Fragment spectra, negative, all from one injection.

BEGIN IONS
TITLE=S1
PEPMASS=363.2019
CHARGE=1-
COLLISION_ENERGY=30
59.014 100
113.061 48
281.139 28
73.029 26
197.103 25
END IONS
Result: The ion is C17H31O8-. Retention time: 7.8 min.
Fragment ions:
  59.014: C2H3O2-
  73.029: C3H5O2-
  113.061: C6H9O2-
  197.103: C7H17O6-
  281.139: C15H21O5- (loss of C2H10O3)

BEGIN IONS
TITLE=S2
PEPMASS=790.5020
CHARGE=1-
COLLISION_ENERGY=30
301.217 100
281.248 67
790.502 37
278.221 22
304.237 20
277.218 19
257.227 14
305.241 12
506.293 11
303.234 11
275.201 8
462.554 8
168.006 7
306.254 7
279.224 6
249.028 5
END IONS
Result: Unassigned. Retention time: 7.8 min.

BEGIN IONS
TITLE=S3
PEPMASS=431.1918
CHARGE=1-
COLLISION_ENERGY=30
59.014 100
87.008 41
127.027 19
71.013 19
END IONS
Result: The ion is C20H31O10-. Retention time: 7.8 min.
Fragment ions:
  59.014: C2H3O2-
  71.013: C3H3O2-
  87.008: C3H3O3-

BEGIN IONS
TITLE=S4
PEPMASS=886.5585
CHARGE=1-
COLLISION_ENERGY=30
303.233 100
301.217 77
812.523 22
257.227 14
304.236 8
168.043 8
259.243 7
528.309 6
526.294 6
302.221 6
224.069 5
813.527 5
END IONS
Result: Lipid: PC 20:4_20:5 (C48H78NO8P, [M+CH3COO]-). Retention time: 7.8 min.
Fragment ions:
  168.043: C4H11NO4P-
  224.069: C7H15NO5P-
  257.227: C19H29-
  259.243: C19H31-
  301.217: C20H29O2-
  303.233: C20H31O2-
  526.294: C27H45NO7P-
  528.309: C27H47NO7P-
  812.523: C47H75NO8P- (loss of C3H6O2)

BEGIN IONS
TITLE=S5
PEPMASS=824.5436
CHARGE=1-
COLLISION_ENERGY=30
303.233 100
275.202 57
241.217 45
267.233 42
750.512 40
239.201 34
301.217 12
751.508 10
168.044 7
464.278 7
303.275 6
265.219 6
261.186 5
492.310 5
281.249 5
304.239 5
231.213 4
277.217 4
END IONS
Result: PC 35:5, C43H76NO8P, [M+CH3COO]-; phosphatidylcholine by its class-specific fragments. Retention time: 7.8 min.
Fragment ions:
  168.044: C4H11NO4P-
  239.201: C15H27O2-
  241.217: C15H29O2-
  261.186: C17H25O2-
  267.233: C17H31O2-
  275.202: C18H27O2-
  277.217: C18H29O2-
  281.249: C18H33O2-
  301.217: C20H29O2-
  303.233: C20H31O2-
  464.278: C22H43NO7P-
  492.310: C24H47NO7P-

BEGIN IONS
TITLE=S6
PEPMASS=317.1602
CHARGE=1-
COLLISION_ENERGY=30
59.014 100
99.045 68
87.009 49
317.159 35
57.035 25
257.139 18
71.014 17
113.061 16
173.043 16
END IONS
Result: The ion is C15H25O7-. Retention time: 7.8 min.
Fragment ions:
  57.035: C3H5O-
  59.014: C2H3O2-
  71.014: C3H3O2-
  87.009: C3H3O3-
  99.045: C5H7O2-
  113.061: C6H9O2-
  257.139: C13H21O5- (loss of C2H4O2)
  317.159: precursor

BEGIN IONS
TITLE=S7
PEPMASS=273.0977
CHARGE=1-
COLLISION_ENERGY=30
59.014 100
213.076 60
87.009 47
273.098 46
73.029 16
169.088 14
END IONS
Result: The ion is C12H17O7-. Retention time: 7.8 min.
Fragment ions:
  59.014: C2H3O2-
  73.029: C3H5O2-
  87.009: C3H3O3-
  213.076: C10H13O5- (loss of C2H4O2)
  273.098: precursor

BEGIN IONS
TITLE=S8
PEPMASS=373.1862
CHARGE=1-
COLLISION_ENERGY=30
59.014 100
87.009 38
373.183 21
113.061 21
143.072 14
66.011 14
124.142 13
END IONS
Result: The ion is C18H29O8-. Retention time: 7.8 min.
Fragment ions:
  59.014: C2H3O2-
  66.011: C4H2O-•
  87.009: C3H3O3-
  113.061: C6H9O2-
  143.072: C7H11O3-
  373.183: precursor

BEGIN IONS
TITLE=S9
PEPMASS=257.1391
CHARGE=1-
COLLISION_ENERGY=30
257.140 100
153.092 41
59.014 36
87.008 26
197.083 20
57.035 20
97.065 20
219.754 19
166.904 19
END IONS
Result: The ion is C13H21O5-. Retention time: 7.8 min.
Fragment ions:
  57.035: C3H5O-
  59.014: C2H3O2-
  87.008: C3H3O3-
  97.065: C6H9O-
  153.092: C9H13O2-
  257.140: precursor

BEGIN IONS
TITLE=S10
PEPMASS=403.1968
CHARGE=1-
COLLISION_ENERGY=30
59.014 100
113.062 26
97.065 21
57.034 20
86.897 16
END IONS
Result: The ion is C19H31O9-. Retention time: 7.8 min.
Fragment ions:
  57.034: C3H5O-
  59.014: C2H3O2-
  97.065: C6H9O-
  113.062: C6H9O2-

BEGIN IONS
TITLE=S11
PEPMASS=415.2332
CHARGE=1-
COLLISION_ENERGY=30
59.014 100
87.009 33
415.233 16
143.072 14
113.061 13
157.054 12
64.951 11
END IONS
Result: The ion is C21H35O8-. Retention time: 7.8 min.
Fragment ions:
  59.014: C2H3O2-
  87.009: C3H3O3-
  113.061: C6H9O2-
  143.072: C7H11O3-
  415.233: precursor

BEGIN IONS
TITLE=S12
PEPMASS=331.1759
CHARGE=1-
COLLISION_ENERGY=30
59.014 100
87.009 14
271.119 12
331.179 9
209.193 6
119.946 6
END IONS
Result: The ion is C16H27O7-. Retention time: 7.8 min.
Fragment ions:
  59.014: C2H3O2-
  87.009: C3H3O3-
  271.119: C13H19O6- (loss of C3H8O)
  331.179: precursor

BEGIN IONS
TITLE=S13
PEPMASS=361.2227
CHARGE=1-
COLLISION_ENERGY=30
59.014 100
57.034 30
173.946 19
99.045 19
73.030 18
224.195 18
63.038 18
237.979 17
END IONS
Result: The ion is C18H33O7-. Retention time: 7.8 min.
Fragment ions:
  57.034: C3H5O-
  59.014: C2H3O2-
  73.030: C3H5O2-
  99.045: C5H7O2-

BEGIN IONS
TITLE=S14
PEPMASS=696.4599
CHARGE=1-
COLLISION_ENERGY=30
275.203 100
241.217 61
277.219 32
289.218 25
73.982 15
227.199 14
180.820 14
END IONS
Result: C38H67NO8P-; most likely C38H68NO8P as [M-H]-. No structure assigned. Class: Glycerophospholipids. Retention time: 7.8 min.
Fragment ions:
  241.217: C15H29O2-
  289.218: C19H29O2-

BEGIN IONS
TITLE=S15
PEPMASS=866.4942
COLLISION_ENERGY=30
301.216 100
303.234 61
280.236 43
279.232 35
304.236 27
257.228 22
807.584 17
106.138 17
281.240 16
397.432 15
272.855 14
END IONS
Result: No confident match or formula. Retention time: 7.8 min.

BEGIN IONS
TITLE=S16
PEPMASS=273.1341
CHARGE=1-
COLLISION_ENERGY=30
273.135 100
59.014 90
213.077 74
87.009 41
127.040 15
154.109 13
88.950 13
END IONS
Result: The ion is C13H21O6-. Retention time: 7.8 min.
Fragment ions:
  59.014: C2H3O2-
  87.009: C3H3O3-
  127.040: C6H7O3-
  213.077: C10H13O5- (loss of C3H8O)
  273.135: precursor

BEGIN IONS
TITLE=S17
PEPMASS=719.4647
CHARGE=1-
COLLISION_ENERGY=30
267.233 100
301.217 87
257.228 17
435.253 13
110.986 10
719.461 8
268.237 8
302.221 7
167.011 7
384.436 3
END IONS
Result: C41H68O8P-; most likely C41H69O8P as [M-H]-. No structure assigned. Class: Glycerophospholipids. Retention time: 7.8 min.
Chance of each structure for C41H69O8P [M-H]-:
  CCC=CCC=CCC=CCC=CCC=CCCCC(=O)OC(COC(=O)CCCCCCCC=CCCCCCCC)COP(=O)(O)OC (0.49)
  CCC=CCC=CCC=CCC=CCCCCC(=O)OC(COC(=O)CCCCCCCC=CCC=CCCCCCC)COP(=O)(O)OC (0.03)
  CCC=CCC=CCC=CCC=CCC=CCCCC(=O)OCC(COP(=O)(O)OC)OC(=O)CCCCCCCC=CCCCCCCC (in silico) (0.03)
  not listed (0.45)
Fragment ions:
  110.986: CH4O4P-
  167.011: C4H8O5P-
  257.228: C19H29-
  267.233: C17H31O2-
  301.217: C20H29O2-
  435.253: C21H40O7P-
  719.461: precursor

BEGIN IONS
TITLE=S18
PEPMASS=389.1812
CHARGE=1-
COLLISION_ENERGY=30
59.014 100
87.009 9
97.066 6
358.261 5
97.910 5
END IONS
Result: The ion is C18H29O9-. Retention time: 7.8 min.
Fragment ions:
  59.014: C2H3O2-
  87.009: C3H3O3-
  97.066: C6H9O-

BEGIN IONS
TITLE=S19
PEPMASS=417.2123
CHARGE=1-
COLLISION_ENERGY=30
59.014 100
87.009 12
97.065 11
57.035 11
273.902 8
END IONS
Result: The ion is C20H33O9-. Retention time: 7.8 min.
Fragment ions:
  57.035: C3H5O-
  59.014: C2H3O2-
  87.009: C3H3O3-
  97.065: C6H9O-

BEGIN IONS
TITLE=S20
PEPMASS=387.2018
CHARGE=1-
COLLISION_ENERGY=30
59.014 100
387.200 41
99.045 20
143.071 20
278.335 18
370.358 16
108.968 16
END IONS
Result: The ion is C19H31O8-. Retention time: 7.8 min.
Fragment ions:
  59.014: C2H3O2-
  99.045: C5H7O2-
  143.071: C7H11O3-
  387.200: precursor

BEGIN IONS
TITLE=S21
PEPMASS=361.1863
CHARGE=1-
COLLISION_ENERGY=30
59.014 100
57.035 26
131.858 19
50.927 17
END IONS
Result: The ion is C17H29O8-. Retention time: 7.8 min.
Fragment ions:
  57.035: C3H5O-
  59.014: C2H3O2-

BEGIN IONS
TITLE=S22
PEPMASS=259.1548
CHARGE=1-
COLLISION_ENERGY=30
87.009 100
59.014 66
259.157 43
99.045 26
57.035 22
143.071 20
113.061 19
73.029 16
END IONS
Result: The ion is C13H23O5-. Retention time: 7.9 min.
Fragment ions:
  57.035: C3H5O-
  59.014: C2H3O2-
  73.029: C3H5O2-
  87.009: C3H3O3-
  99.045: C5H7O2-
  113.061: C6H9O2-
  143.071: C7H11O3-
  259.157: precursor

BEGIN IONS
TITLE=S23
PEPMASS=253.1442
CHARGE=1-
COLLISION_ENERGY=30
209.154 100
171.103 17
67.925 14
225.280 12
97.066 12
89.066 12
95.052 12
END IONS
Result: The ion is C14H21O4-. Retention time: 7.9 min.
Fragment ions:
  97.066: C6H9O-
  171.103: C9H15O3- (loss of C5H6O)
  209.154: C13H21O2- (loss of CO2)

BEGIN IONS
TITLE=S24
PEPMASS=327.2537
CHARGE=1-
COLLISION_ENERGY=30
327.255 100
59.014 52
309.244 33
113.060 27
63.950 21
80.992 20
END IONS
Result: The ion is C19H35O4-. Retention time: 7.9 min.
Fragment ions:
  59.014: C2H3O2-
  113.060: C6H9O2-
  309.244: C19H33O3- (loss of H2O)
  327.255: precursor

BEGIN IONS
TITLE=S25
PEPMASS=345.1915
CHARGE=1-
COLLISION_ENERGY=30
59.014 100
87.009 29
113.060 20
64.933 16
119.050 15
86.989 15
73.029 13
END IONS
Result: The ion is C17H29O7-. Retention time: 7.9 min.
Fragment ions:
  59.014: C2H3O2-
  73.029: C3H5O2-
  87.009: C3H3O3-
  113.060: C6H9O2-
  119.050: C8H7O-

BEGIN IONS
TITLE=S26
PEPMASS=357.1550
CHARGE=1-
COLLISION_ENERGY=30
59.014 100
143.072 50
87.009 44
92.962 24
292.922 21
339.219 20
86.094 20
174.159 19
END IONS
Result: The ion is C17H25O8-. Retention time: 7.9 min.
Fragment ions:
  59.014: C2H3O2-
  87.009: C3H3O3-
  143.072: C7H11O3-

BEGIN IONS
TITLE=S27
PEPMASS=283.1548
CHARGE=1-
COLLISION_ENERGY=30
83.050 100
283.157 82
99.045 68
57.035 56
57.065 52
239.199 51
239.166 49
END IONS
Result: The ion is C15H23O5-. Retention time: 7.9 min.
Fragment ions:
  57.035: C3H5O-
  83.050: C5H7O-
  99.045: C5H7O2-
  239.166: C14H23O3- (loss of CO2)
  283.157: precursor

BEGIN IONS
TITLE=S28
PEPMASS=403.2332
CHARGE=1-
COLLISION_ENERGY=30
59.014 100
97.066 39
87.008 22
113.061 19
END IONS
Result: The ion is C20H35O8-. Retention time: 7.9 min.
Fragment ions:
  59.014: C2H3O2-
  87.008: C3H3O3-
  97.066: C6H9O-
  113.061: C6H9O2-

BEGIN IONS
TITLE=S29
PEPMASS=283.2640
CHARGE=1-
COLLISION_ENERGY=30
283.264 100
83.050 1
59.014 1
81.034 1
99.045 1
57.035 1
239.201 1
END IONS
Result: The ion is C18H35O2-. Class: Fatty Acyls. May be an in-source fragment. Retention time: 7.9 min.
Fragment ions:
  57.035: C3H5O-
  59.014: C2H3O2-
  81.034: C5H5O-
  83.050: C5H7O-
  99.045: C5H7O2-
  239.201: C15H27O2- (loss of C3H8)
  283.264: precursor

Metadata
Sample origin: Caenorhabditis elegans
Acquired on: Thermo Orbitrap ID-X Tribrid
Sample metadata: material: whole worms (day 1 adults); medium: NGM plates with OP50, 51 mM NaCl; time: day 1 adult; genotype: wild type; method: negative mode lipidomics, C18; chromatography: Reversed phase; Thermo Accucore Vanquish C18+ UHPLC (100 x 2.1mm, 1.5um)
Dataset: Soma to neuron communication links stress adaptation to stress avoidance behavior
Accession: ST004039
